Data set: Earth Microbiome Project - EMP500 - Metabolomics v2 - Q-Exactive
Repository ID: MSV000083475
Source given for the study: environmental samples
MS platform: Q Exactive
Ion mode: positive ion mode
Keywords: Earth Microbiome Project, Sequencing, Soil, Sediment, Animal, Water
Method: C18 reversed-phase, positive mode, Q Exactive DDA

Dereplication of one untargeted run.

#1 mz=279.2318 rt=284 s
strong (>30%): 67.0545 [C5H7+] 81.0700 [C6H9+] 95.0855 [C7H11+] 109.1011 [C8H13+]
medium (5-30%): 69.0702 [C5H9+] 79.0543 [C6H7+] 83.0856 [C6H11+] 93.0699 [C7H9+] 107.0491 [C7H7O+] 107.0855 [C8H11+] 121.1011 123.1167 [C9H15+] 131.0855 [C10H11+] 135.1166 [C10H15+] 137.1324 [C10H17+] 149.1325 [C11H17+] 151.1481 [C11H19+] 159.1168 173.1323 279.2316 [C18H31O2+ precursor]
weak (<5%): 55.0547 [C4H7+] 119.0855 [C9H11+] 133.1010 145.1012 147.1167 149.0960 [C10H13O+] 187.1479 209.1532 [C13H21O2+ loss of C5H10]
Result: Composition C18H31O2+; not identified further. Class: Fatty Acyls.

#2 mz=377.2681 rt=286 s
strong (>30%): 71.0494 [C4H7O+] 81.0700 [C6H9+] 85.0649 [C5H9O+] 95.0854 [C7H11+] 107.0855 [C8H11+] 119.0855 [C9H11+] 123.0803 [C8H11O+] 125.0960 [C8H13O+] 127.1116 [C8H15O+] 133.1011 147.1167 149.0959 [C10H13O+] 155.1065 [C9H15O2+] 165.1273 [C11H17O+] 173.1323 [C13H17+] 189.1273 [C13H17O+] 193.1585 [C13H21O+] 209.1530 [C13H21O2+] 359.2592
medium (5-30%): 69.0338 [C4H5O+] 93.0699 [C7H9+] 99.0440 [C5H7O2+] 99.0804 [C6H11O+] 109.1012 [C8H13+] 121.1012 171.1166 [C13H15+] 191.1433 [C13H19O+] 221.1534 [C14H21O2+]
Result: Composition C23H37O4+; not identified further. This ion alone may not settle the call.

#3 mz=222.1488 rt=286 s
strong (>30%): 163.1116 [C11H15O+ loss of C2H5NO] 166.0861 [C9H12NO2+ loss of C4H8] 222.1487 [C13H20NO2+ precursor]
medium (5-30%): 83.0492 [C5H7O+] 125.0596 [C7H9O2+ loss of C6H11N] 137.0833 138.0912 [C8H12NO+ loss of C5H8O] 166.1224 [C10H16NO+ loss of C3H4O] 204.1379 [C13H18NO+ loss of H2O] 216.9840
weak (<5%): 56.9652 57.0704 79.0544 81.0699 93.0699 95.0490 97.0648 [C6H9O+] 107.0852 119.0855 120.0807 121.1012 135.1165 136.0755 145.1010 152.1072 181.1220 [C11H17O2+ loss of C2H3N] 194.1902 198.9734
Result: Composition C13H20NO2+; not identified further.

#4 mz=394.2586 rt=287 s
strong (>30%): 163.1116 [C11H15O+] 222.1488 [C13H20NO2+]
medium (5-30%): 125.0597 [C7H9O2+] 166.0862 [C9H12NO2+] 181.1221 [C11H17O2+]
weak (<5%): 81.0701 83.0493 95.0854 105.0699 107.0856 109.1013 121.1011 135.1166 138.0912 145.1010 187.1475 204.1384
Result: Ion formula probably C22H36NO5+.

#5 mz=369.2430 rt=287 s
strong (>30%): 351.2316 [C24H31O2+ loss of H2O] 369.2425 [C24H33O3+ precursor]
medium (5-30%): 81.0700 [C6H9+] 93.0698 [C7H9+] 95.0855 [C7H11+] 105.0697 [C8H9+] 107.0854 [C8H11+] 119.0854 [C9H11+] 121.0647 [C8H9O+] 123.0804 [C8H11O+] 125.0960 [C8H13O+] 135.0803 [C9H11O+] 145.1011 147.1167 157.1010 [C12H13+] 159.1168 [C12H15+] 173.0960 [C12H13O+] 199.1481 [C15H19+] 209.1323 [C16H17+] 217.1586 [C15H21O+] 225.1276 [C16H17O+] 227.1428 [C16H19O+] 243.1380 [C16H19O2+] 245.1535 [C16H21O2+] 293.1898 [C21H25O+ loss of C3H8O2] 309.1847 [C21H25O2+ loss of C3H8O] 323.2366 [C23H31O+ loss of CH2O2] 333.2208 [C24H29O+ loss of 2 H2O]
Result: Composition C24H33O3+; not identified further. Class: Steroids and steroid derivatives.

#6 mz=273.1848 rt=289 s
strong (>30%): 273.1853 [C18H25O2+ precursor]
medium (5-30%): 69.0701 [C5H9+] 81.0700 [C6H9+] 93.0699 [C7H9+] 95.0855 [C7H11+] 105.0699 [C8H9+] 109.0648 [C7H9O+] 109.1011 [C8H13+] 119.0853 [C9H11+] 121.1013 131.0854 [C10H11+] 133.1009 145.1012 147.1167 150.0913 157.1011 [C12H13+] 159.1169 [C12H15+] 161.0963 [C11H13O+] 161.1325 [C12H17+] 171.1169 [C13H15+] 173.1324 [C13H17+] 189.1273 [C13H17O+ loss of C5H8O] 203.1064 [C13H15O2+ loss of C5H10] 213.1637 [C16H21+ loss of C2H4O2] 215.1430 [C15H19O+ loss of C3H6O] 231.1744 [C16H23O+ loss of C2H2O] 255.1757 255.2104
Result: Composition C18H25O2+; not identified further.

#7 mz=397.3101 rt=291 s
strong (>30%): 95.0856 [C7H11+] 109.1012 [C8H13+] 159.1169 [C12H15+] 379.3007 [C27H39O+ loss of H2O] 397.3109 [C27H41O2+ precursor]
medium (5-30%): 67.0546 [C5H7+] 69.0702 [C5H9+] 81.0700 [C6H9+] 93.0699 [C7H9+] 105.0698 [C8H9+] 107.0854 [C8H11+] 119.0854 [C9H11+] 121.1010 131.0856 [C10H11+] 133.1012 135.1167 [C10H15+] 143.0858 [C11H11+] 145.1012 147.1168 157.1012 [C12H13+] 161.1325 [C12H17+] 171.1167 [C13H15+] 173.1326 [C13H17+] 185.1329 [C14H17+] 187.1484 [C14H19+] 201.1272 [C14H17O+] 213.1639 [C16H21+] 285.1855 [C19H25O2+]
Result: Composition C27H41O2+; not identified further.
Possible structures (probability): 0.07 Calcitetrol, C=C1C(=CC=C2CCCC3(C)C2CCC3C(C)CCC(O)C(C)(C)O)CC(O)CC1O as [M+H-2H2O]+ | 0.03 delta7-Dafachronic acid, CC(CCCC(C)C1CCC2C3=CCC4CC(=O)CCC4(C)C3CCC21C)C(=O)O as [M+H-H2O]+ | 0.90 other

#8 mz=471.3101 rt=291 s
strong (>30%): 95.0856 [C7H11+] 107.0855 [C8H11+] 119.0855 [C9H11+] 121.1012 471.3064 [C29H43O5+ precursor]
medium (5-30%): 81.0700 [C6H9+] 93.0699 [C7H9+] 97.0648 [C6H9O+] 105.0698 [C8H9+] 109.1012 [C8H13+] 123.0804 [C8H11O+] 123.1168 [C9H15+] 133.1011 135.1167 [C10H15+] 145.1011 147.1168 149.0960 [C10H13O+] 159.1169 [C12H15+] 161.1323 [C12H17+] 173.1326 [C13H17+] 175.1481 [C13H19+] 185.1322 187.1479 [C14H19+] 189.1638 [C14H21+] 191.1797 201.1638 203.1792 205.1592
Result: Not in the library, but it fragments like a known compound (CC1(C(=O)O)CCC2(C)CCC3(C)C(=C2C1)CC(=O)C1C2(C)CCC(=O)C(C)(C)C2CCC13C) offset by +1.9793 = +O -CH2. Ion C29H43O5+, neutral C29H42O5. The formula is firmer than the structure.

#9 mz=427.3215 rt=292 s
strong (>30%): 81.0700 [C6H9+] 93.0699 [C7H9+] 95.0856 [C7H11+] 97.0649 [C6H9O+] 107.0855 [C8H11+] 109.1011 [C8H13+] 119.0855 [C9H11+] 121.1013 133.1012 145.1013 147.1167 159.1169 [C12H15+] 163.0753 [C10H11O2+] 173.1324 [C13H17+] 175.1481 [C13H19+] 409.3101 [C28H41O2+ loss of H2O] 427.3204 [C28H43O3+ precursor]
medium (5-30%): 105.0698 [C8H9+] 131.0854 [C10H11+] 135.1166 [C10H15+] 149.1324 [C11H17+] 157.1010 [C12H13+] 161.1321 [C12H17+] 187.1484 [C14H19+] 189.1639 [C14H21+] 199.1480 [C15H19+] 201.1638 [C15H21+] 356.2664
Result: Composition C28H43O3+; not identified further.

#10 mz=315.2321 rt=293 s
strong (>30%): 119.0856 [C9H11+] 297.2212 [C21H29O+ loss of H2O] 315.2319 [C21H31O2+ precursor]
medium (5-30%): 81.0701 [C6H9+] 93.0699 [C7H9+] 95.0856 [C7H11+] 105.0699 [C8H9+] 107.0854 [C8H11+] 109.1013 [C8H13+] 121.1012 123.0804 [C8H11O+] 131.0853 [C10H11+] 133.1011 135.1166 [C10H15+] 145.1011 147.0804 [C10H11O+] 147.1168 149.0957 [C10H13O+] 157.1017 [C12H13+] 159.1170 [C12H15+] 161.1328 [C12H17+] 163.1118 [C11H15O+] 173.1326 [C13H17+] 185.1322 [C14H17+] 187.1482 [C14H19+] 199.1482 [C15H19+] 239.1793 [C18H23+ loss of C3H8O2] 279.2096
Result: Composition C21H31O2+; not identified further. Class: Steroids and steroid derivatives.
Possible structures (probability): 0.30 Alfaxalone, CC(=O)C1CCC2C3CCC4CC(O)CCC4(C)C3C(=O)CC12C as [M+H-H2O]+ | 0.11 16-Dehydropregnenolone, CC(=O)C1=CCC2C3CC=C4CC(O)CCC4(C)C3CCC12C as [M+H]+ | 0.10 21-Hydroxypregnenolone, CC12CCC(O)CC1=CCC1C2CCC2(C)C(C(=O)CO)CCC12 as [M+H-H2O]+ | 0.06 CC12CC(=O)C3C(CCC4CC(O)CCC43C)C1CCC2=CCO as [M+H-H2O]+ | 0.06 3alpha,20alpha,21-Trihydroxy-5beta-pregnane-11-one, CC12CC(=O)C3C(CCC4CC(O)CCC43C)C1CCC2C(O)CO as [M+H-2H2O]+ | 0.37 other

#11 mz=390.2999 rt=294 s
strong (>30%): 145.0989 309.2575 [C23H33+ loss of CH7NO3] 355.2631 [C24H35O2+ loss of H2O + NH3] 390.3021 [C24H40NO3+ precursor]
medium (5-30%): 95.0835 107.0834 109.0991 119.0833 121.0990 131.0833 147.1146 149.1302 159.1168 [C12H15+] 161.1324 [C12H17+] 199.1480 [C15H19+] 201.1638 [C15H21+] 213.1637 [C16H21+] 214.1672 215.1794 [C16H23+] 227.1789 [C17H23+] 319.2419 [C24H31+ loss of H9NO3] 336.2397 337.2525 [C24H33O+ loss of 2 H2O + NH3] 354.2472 372.2568 373.2737 [C24H37O3+ loss of NH3]
weak (<5%): 133.0989 245.1540 [C16H21O2+]
Result: Composition C24H40NO3+; not identified further.
Possible structures (probability): 0.07 CC(CCC(=O)O)C1CCC2C3=CCC4CCCCC4(C)C3CC(=O)C21C as [M+NH4]+ (in silico) | 0.03 CC(CCC(=O)O)C1CCC2C3CCC4CC(N)CCC4(C)C3CC(=O)C12C as [M+H]+ (in silico) | 0.90 other

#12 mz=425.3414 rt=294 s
strong (>30%): 81.0700 [C6H9+] 93.0699 [C7H9+] 95.0855 [C7H11+] 105.0698 [C8H9+] 107.0855 [C8H11+] 109.1012 [C8H13+] 119.0855 [C9H11+] 121.1011 133.1011 135.1167 [C10H15+] 145.1011 147.1167 159.1168 [C12H15+] 161.1324 [C12H17+] 163.1117 163.1482 [C12H19+] 173.1325 [C13H17+] 175.1481 [C13H19+] 187.1481 [C14H19+] 189.1637 [C14H21+] 201.1636 [C15H21+] 215.1795 [C16H23+] 227.1276 407.3322 425.3450 [C29H45O2+ precursor]
medium (5-30%): 149.1325 [C11H17+] 191.1431 [C13H19O+] 199.1480 [C15H19+]
Result: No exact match. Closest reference: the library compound, CC(=CCCC(C)C1CCC2(C)C3=CCC4C(C)(C)C(=O)CCC4(C)C3CCC12C)C(=O)O ([M+H]+ 455.3520), shifted by -30.0106 (-CH2O). Formula C29H44O2, [M+H]+. Treat the relationship as a lead only.

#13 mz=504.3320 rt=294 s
strong (>30%): 255.2106 [C19H27+] 273.2212 [C19H29O+] 444.3105 [C27H42NO4+ loss of C2H4O2] 504.3318 [C29H46NO6+ precursor]
medium (5-30%): 100.0392 [C4H6NO2+] 114.0550 [C5H8NO2+] 147.1167 159.1168 [C12H15+] 161.1325 [C12H17+] 170.0812 [C8H12NO3+] 173.1325 [C13H17+] 179.0703 [C10H11O3+] 192.1019 [C11H14NO2+] 196.0969 [C10H14NO3+] 210.1125 [C11H16NO3+] 415.2839 [C26H39O4+ loss of C3H7NO2] 426.3000 [C27H40NO3+ loss of C2H6O3] 486.3224 [C29H44NO5+ loss of H2O]
weak (<5%): 81.0700 105.0701 107.0853 [C8H11+] 121.1012 135.1167 145.1008 149.0960 164.1065 193.0860 [C11H13O3+] 345.2774
Result: Composition C29H46NO6+; not identified further. Class: Steroids and steroid derivatives.

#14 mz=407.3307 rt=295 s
strong (>30%): 81.0700 [C6H9+] 95.0855 [C7H11+] 107.0855 [C8H11+] 109.1011 [C8H13+] 119.0855 [C9H11+] 121.1011 133.1011 145.1011 159.1168 [C12H15+] 161.1324 [C12H17+] 173.1325 [C13H17+] 175.1482 [C13H19+] 187.1481 [C14H19+] 199.1480 [C15H19+] 201.1636 [C15H21+] 215.1795 [C16H23+] 407.3320 [C29H43O+ precursor]
medium (5-30%): 93.0699 [C7H9+] 105.0698 [C8H9+] 131.0854 [C10H11+] 135.1166 [C10H15+] 147.1167 157.1013 [C12H13+] 163.1480 [C12H19+] 189.1638 [C14H21+] 191.1432 [C13H19O+] 213.1636 [C16H21+] 353.2477
Result: Composition C29H43O+; not identified further.

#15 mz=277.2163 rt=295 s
strong (>30%): 81.0700 [C6H9+] 93.0699 [C7H9+] 107.0855 [C8H11+] 121.1011 135.1167 [C10H15+] 277.2159 [C18H29O2+ precursor]
medium (5-30%): 55.0547 [C4H7+] 67.0545 [C5H7+] 69.0702 [C5H9+] 79.0544 [C6H7+] 83.0857 [C6H11+] 91.0542 [C7H7+] 95.0493 [C6H7O+] 95.0855 [C7H11+] 105.0699 [C8H9+] 109.1011 [C8H13+] 119.0856 [C9H11+] 123.0806 [C8H11O+] 133.1011 145.1012 147.1168 149.0962 [C10H13O+] 149.1326 [C11H17+] 159.1170 [C12H15+] 161.1324 [C12H17+] 185.1322 241.1948 [C18H25+ loss of 2 H2O] 259.2055 [C18H27O+ loss of H2O]
Result: Composition C18H29O2+; not identified further.

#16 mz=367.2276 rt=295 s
strong (>30%): 121.0647 [C8H9O+] 135.0803 [C9H11O+] 147.0803 [C10H11O+] 173.0960 [C12H13O+] 367.2269 [C24H31O3+ precursor]
medium (5-30%): 81.0699 [C6H9+] 93.0699 [C7H9+] 95.0855 [C7H11+] 105.0698 [C8H9+] 107.0854 [C8H11+] 119.0854 [C9H11+] 121.1010 131.0855 [C10H11+] 133.1010 145.1011 147.1165 159.0803 [C11H11O+] 159.1167 [C12H15+] 161.0962 [C11H13O+] 161.1323 [C12H17+] 171.0802 [C12H11O+] 187.1479 [C14H19+] 189.1275 [C13H17O+] 211.1117 [C15H15O+] 225.1275 [C16H17O+] 321.2212 [C23H29O+ loss of CH2O2] 331.2039 349.2160 [C24H29O2+ loss of H2O]
Result: Composition C24H31O3+; not identified further. Class: Steroids and steroid derivatives.

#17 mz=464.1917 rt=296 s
strong (>30%): 149.0233 [C8H5O3+] 149.0597 [C9H9O2+]
medium (5-30%): 89.0598 [C4H9O2+] 105.0336 [C7H5O+] 193.0858 [C11H13O3+]
weak (<5%): 55.0547 95.0494 95.0856 99.0440 107.0854 123.1170 125.0961 139.8150 147.1171 164.0833 212.1552 237.0759 253.0183 254.0124 283.7031 341.1003 352.0588 364.1577 395.2715 404.2624 426.1291 439.0178 446.3253
Result: C23H30NO9+; most likely C23H26O9 as [M+NH4]+. No structure assigned. Class: Benzene and substituted derivatives.
Possible structures for C23H26O9 [M+NH4]+ (probability): 0.23 O=C(OCCOCCOC(=O)c1ccccc1C(=O)OCCOCCO)c1ccccc1 (in silico) | 0.77 other

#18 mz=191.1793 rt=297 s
strong (>30%): 95.0855 [C7H11+ loss of C7H12] 121.1011 135.1167 [C10H15+ loss of C4H8] 191.1792 [C14H23+ precursor]
medium (5-30%): 69.0702 [C5H9+] 81.0700 [C6H9+] 83.0856 [C6H11+] 93.0699 [C7H9+ loss of C7H14] 107.0854 [C8H11+ loss of C6H12] 109.1011 [C8H13+ loss of C6H10] 131.0854 133.1011 145.1011 149.1324 [C11H17+ loss of C3H6] 173.1324
weak (<5%): 55.0547 [C4H7+] 57.0703 [C4H9+] 67.0546 [C5H7+] 79.0544 [C6H7+] 91.0542 [C7H7+] 97.1012 [C7H13+ loss of C7H10] 105.0698 [C8H9+ loss of C6H14] 119.0854 [C9H11+ loss of C5H12] 123.1168 [C9H15+ loss of C5H8] 135.0806 147.1164 163.1480 [C12H19+ loss of C2H4] 173.0961
Result: Composition C14H23+; not identified further.

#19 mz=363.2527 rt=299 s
strong (>30%): 95.0855 [C7H11+] 107.0854 [C8H11+] 253.1949 [C19H25+] 281.2264 [C21H29+ loss of CH6O4] 299.2371 [C21H31O+ loss of CH2O2 + H2O] 327.2316 [C22H31O2+ loss of 2 H2O] 345.2424 [C22H33O3+ loss of H2O] 363.2519 [C22H35O4+ precursor]
medium (5-30%): 81.0699 [C6H9+] 93.0699 [C7H9+] 105.0698 [C8H9+] 109.1010 [C8H13+] 119.0855 [C9H11+] 121.1011 133.1014 135.1167 [C10H15+] 137.0960 [C9H13O+] 145.1012 147.1167 149.1324 [C11H17+] 157.1009 [C12H13+] 159.1167 [C12H15+] 161.1322 [C12H17+] 171.1168 [C13H15+] 173.1331 [C13H17+] 199.1480 [C15H19+] 209.1169 [C12H17O3+] 255.2108 [C19H27+]
Result: Composition C22H35O4+; not identified further. Class: Steroids and steroid derivatives.
Possible structures for C22H34O4 [M+H]+ (probability): 0.06 CC(=O)C1CCC2C3CCC4(C(=O)O)CC(O)CCC4(C)C3CCC12C | 0.06 CC(=O)C1(O)CCC2C3CCC4CC(OC=O)CCC4(C)C3CCC21C (in silico) | 0.06 CC(C(=O)O)C1CCC2C3CCC4CC(O)CCC4(C)C3C(=O)CC12C | 0.82 other

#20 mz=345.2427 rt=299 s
strong (>30%): 95.0855 [C7H11+] 123.0804 [C8H11O+] 159.1169 [C12H15+] 161.1326 [C12H17+] 226.2166 253.1950 [C19H25+ loss of C3H8O3] 271.2057 [C19H27O+ loss of C3H6O2] 281.2259 [C21H29+ loss of CH2O2 + H2O] 299.2368 [C21H31O+ loss of CH2O2] 327.2316 [C22H31O2+ loss of H2O] 345.2429 [C22H33O3+ precursor]
medium (5-30%): 81.0701 [C6H9+] 93.0699 [C7H9+] 105.0699 [C8H9+] 107.0854 [C8H11+] 109.1011 [C8H13+] 119.0854 [C9H11+] 121.1011 133.1010 135.1167 [C10H15+] 145.1012 147.1168 157.1012 [C12H13+] 171.1169 [C13H15+] 173.1323 [C13H17+] 199.1481 [C15H19+] 269.1900 [C19H25O+ loss of C3H8O2] 309.2198
Result: Composition C22H33O3+; not identified further. Class: Steroids and steroid derivatives.

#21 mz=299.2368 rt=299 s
strong (>30%): 281.2261 [C21H29+ loss of H2O] 299.2361 [C21H31O+ precursor]
medium (5-30%): 67.0546 [C5H7+] 81.0700 [C6H9+] 93.0700 [C7H9+] 95.0855 [C7H11+] 105.0698 [C8H9+] 107.0855 [C8H11+] 109.1011 [C8H13+] 119.0855 [C9H11+] 121.1011 133.1012 135.1169 [C10H15+] 145.1013 147.1168 149.1326 [C11H17+] 157.1012 [C12H13+] 159.1167 [C12H15+] 161.1326 [C12H17+] 171.1172 [C13H15+] 173.1325 [C13H17+] 185.1326 [C14H17+] 187.1481 [C14H19+] 189.1637 [C14H21+] 198.1852 199.1485 [C15H19+] 241.1953 [C18H25+ loss of C3H6O] 255.2110 [C19H27+ loss of C2H4O]
Result: Composition C21H31O+; not identified further. Class: Steroids and steroid derivatives.

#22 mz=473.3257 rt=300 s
strong (>30%): 81.0699 [C6H9+] 95.0855 [C7H11+] 107.0855 [C8H11+] 109.1011 [C8H13+] 119.0854 [C9H11+] 121.1011 123.1168 [C9H15+] 133.1011 135.1165 [C10H15+] 145.1011 147.1167 149.0960 [C10H13O+] 159.1167 [C12H15+] 161.1323 [C12H17+] 173.1325 [C13H17+] 175.1479 [C13H19+] 187.1475 [C14H19+] 455.3108 473.3246 [C29H45O5+ precursor]
medium (5-30%): 93.0699 [C7H9+] 97.0647 [C6H9O+] 125.0958 [C8H13O+] 149.1323 [C11H17+] 163.1479 [C12H19+] 185.1324 [C14H17+] 199.1478 [C15H19+] 201.1630 [C15H21+] 205.1588 [C14H21O+]
Result: Composition C29H45O5+; not identified further.
